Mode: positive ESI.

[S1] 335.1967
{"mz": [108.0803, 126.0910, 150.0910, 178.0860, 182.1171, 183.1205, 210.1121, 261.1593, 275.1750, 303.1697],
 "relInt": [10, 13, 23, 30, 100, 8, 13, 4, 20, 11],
 "ann": ["C7H10N+", "C7H12NO+", "C9H12NO+", "C10H12NO2+", "C10H16NO2+", "", "C11H16NO3+", "", "C16H23N2O2+ loss of C2H4O2", "C17H23N2O3+ loss of CH4O"]}
What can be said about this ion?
C18H27N2O4+; most likely C18H26N2O4 as [M+H]+. No structure assigned. Elutes at 6.3 min.

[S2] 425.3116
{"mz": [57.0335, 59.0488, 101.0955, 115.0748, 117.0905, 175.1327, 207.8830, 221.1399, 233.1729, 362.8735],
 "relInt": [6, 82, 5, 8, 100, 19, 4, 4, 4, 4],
 "ann": ["C3H5O+", "C3H7O+", "", "C6H11O2+", "C6H13O2+", "C9H19O3+", "", "", "", ""]}
Best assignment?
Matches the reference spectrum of PPG (7). Formula C21H44O8, ion [M+H]+, structure CC(O)COC(C)COC(C)COC(C)COC(C)COC(C)COC(C)CO. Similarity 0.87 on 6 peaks. Elutes at 6.4 min.

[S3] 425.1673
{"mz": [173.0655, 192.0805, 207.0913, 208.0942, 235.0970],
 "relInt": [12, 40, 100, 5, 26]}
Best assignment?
Not annotated. Elutes at 6.8 min.

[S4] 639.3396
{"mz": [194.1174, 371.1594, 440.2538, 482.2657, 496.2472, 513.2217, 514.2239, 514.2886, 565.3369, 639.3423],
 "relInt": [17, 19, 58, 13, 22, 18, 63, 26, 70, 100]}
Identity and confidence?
Not annotated. Elutes at 7.5 min.

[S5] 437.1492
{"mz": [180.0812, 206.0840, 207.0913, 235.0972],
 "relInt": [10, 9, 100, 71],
 "ann": ["", "", "C14H11N2+", "C14H11N4+ (piece *Cc1ccc(-c2ccccc2-c2nn[nH]n2)cc1)"]}
Annotation?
Best structure, with high confidence: Losartan carboxylic acid, CCCCc1nc(Cl)c(C(=O)O)n1Cc1ccc(-c2ccccc2-c2nn[nH]n2)cc1 (C22H21ClN6O2, [M+H]+). Class: Benzene and substituted derivatives. Elutes at 7.5 min.
Chance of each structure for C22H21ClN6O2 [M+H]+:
  Losartan carboxylic acid, CCCCc1nc(Cl)c(C(=O)O)n1Cc1ccc(-c2ccccc2-c2nn[nH]n2)cc1 0.94
  none of these 0.06

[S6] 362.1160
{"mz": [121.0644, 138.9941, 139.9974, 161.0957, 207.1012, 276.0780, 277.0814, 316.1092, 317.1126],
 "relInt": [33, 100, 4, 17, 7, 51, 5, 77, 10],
 "ann": ["C8H9O+", "C7H4ClO+ (piece *C(=O)c1ccc(Cl)cc1)", "", "C11H13O+", "C12H15O3+ (piece *CCc1ccc(OC(C)(C)C(=O)O)cc1)", "C15H15ClNO2+ (piece *Oc1ccc(CCNC(=O)c2ccc(Cl)cc2)cc1)", "", "C18H19ClNO2+ loss of CH2O2", ""]}
Identity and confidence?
[M+H]+, C19H20ClNO4, CC(C)(Oc1ccc(CCNC(=O)c2ccc(Cl)cc2)cc1)C(=O)O, bezafibrate [level 2]. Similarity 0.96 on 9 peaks. Elutes at 7.6 min.

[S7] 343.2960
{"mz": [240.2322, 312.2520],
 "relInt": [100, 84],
 "ann": ["C15H30NO+", "C18H34NO3+ loss of CH5N"]}
Which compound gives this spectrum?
Composition C19H39N2O3+; not identified further. Elutes at 7.7 min.

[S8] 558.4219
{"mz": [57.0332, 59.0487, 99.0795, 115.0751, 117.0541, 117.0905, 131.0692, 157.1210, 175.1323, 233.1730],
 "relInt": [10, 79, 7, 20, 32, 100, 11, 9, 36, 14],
 "ann": ["C3H5O+", "C3H7O+", "C6H11O+", "C6H11O2+", "C5H9O3+", "C6H13O2+", "C6H11O3+", "C9H17O2+", "C9H19O3+", "C12H25O4+"]}
What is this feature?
Best structure, with high confidence: PPG (9), CC(O)COC(C)COC(C)COC(C)COC(C)COC(C)COC(C)COC(C)COC(C)CO (C27H56O10, [M+NH4]+). Elutes at 7.9 min.
Chance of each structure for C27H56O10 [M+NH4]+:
  PPG (9), CC(O)COC(C)COC(C)COC(C)COC(C)COC(C)COC(C)COC(C)COC(C)CO 0.91
  none of these 0.09

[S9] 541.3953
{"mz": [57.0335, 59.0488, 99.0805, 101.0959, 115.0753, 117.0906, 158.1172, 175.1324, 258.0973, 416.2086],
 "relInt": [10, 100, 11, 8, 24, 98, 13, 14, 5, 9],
 "ann": ["C3H5O+", "C3H7O+", "C6H11O+", "C6H13O+", "C6H11O2+", "C6H13O2+", "", "C9H19O3+", "", ""]}
Identity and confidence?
Best structure, with high confidence: PPG (9), CC(O)COC(C)COC(C)COC(C)COC(C)COC(C)COC(C)COC(C)COC(C)CO (C27H56O10, [M+H]+). Elutes at 7.9 min.
Chance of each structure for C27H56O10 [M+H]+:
  PPG (9), CC(O)COC(C)COC(C)COC(C)COC(C)COC(C)COC(C)COC(C)COC(C)CO 0.91
  none of these 0.09

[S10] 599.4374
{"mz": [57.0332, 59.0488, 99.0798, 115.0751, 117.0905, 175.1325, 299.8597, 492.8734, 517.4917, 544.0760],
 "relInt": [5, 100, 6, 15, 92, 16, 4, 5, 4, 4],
 "ann": ["C3H5O+", "C3H7O+", "C6H11O+", "C6H11O2+", "C6H13O2+", "C9H19O3+", "", "", "", ""]}
Best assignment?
Putatively PPG (10) (C30H62O11, [M+H]+): CC(O)COC(C)COC(C)COC(C)COC(C)COC(C)COC(C)COC(C)COC(C)COC(C)CO. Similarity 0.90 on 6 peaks. Elutes at 8.3 min.

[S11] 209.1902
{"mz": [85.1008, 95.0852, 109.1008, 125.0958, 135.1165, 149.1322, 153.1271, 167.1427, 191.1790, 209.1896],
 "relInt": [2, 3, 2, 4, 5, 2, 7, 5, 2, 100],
 "ann": ["C6H13+", "C7H11+", "C8H13+", "C8H13O+ loss of C6H12", "C10H15+ loss of C4H10O", "C11H17+ loss of C3H8O", "C10H17O+ loss of C4H8", "C11H19O+ loss of C3H6", "C14H23+ loss of H2O", "C14H25O+ precursor"]}
Identity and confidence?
Composition C14H25O+; not identified further. Elutes at 8.3 min.

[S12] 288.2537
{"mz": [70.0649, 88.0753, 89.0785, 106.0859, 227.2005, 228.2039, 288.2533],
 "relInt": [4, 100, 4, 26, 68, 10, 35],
 "ann": ["C4H8N+", "C4H10NO+", "", "C4H12NO2+", "C14H27O2+ loss of C2H7NO", "", "C16H34NO3+ precursor"]}
What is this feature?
Lauryl diethanolamide, CCCCCCCCCCCC(=O)N(CCO)CCO or a close isomer (C16H33NO3, [M+H]+). Class: Fatty Acyls. Elutes at 8.4 min.
Chance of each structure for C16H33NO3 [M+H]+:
  Lauryl diethanolamide, CCCCCCCCCCCC(=O)N(CCO)CCO 0.15
  none of these 0.85

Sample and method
Source given for the study: environmental samples
Mass spectrometer: LTQ Orbitrap Elite
Setting: river water (Tijuana River)
Material: seawater or river water
Site: Tijuana River
Latitude and longitude as deposited: 32.55 N, 117.08 W
Method: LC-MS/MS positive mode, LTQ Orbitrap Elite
Extract: PPL solid-phase extraction
Data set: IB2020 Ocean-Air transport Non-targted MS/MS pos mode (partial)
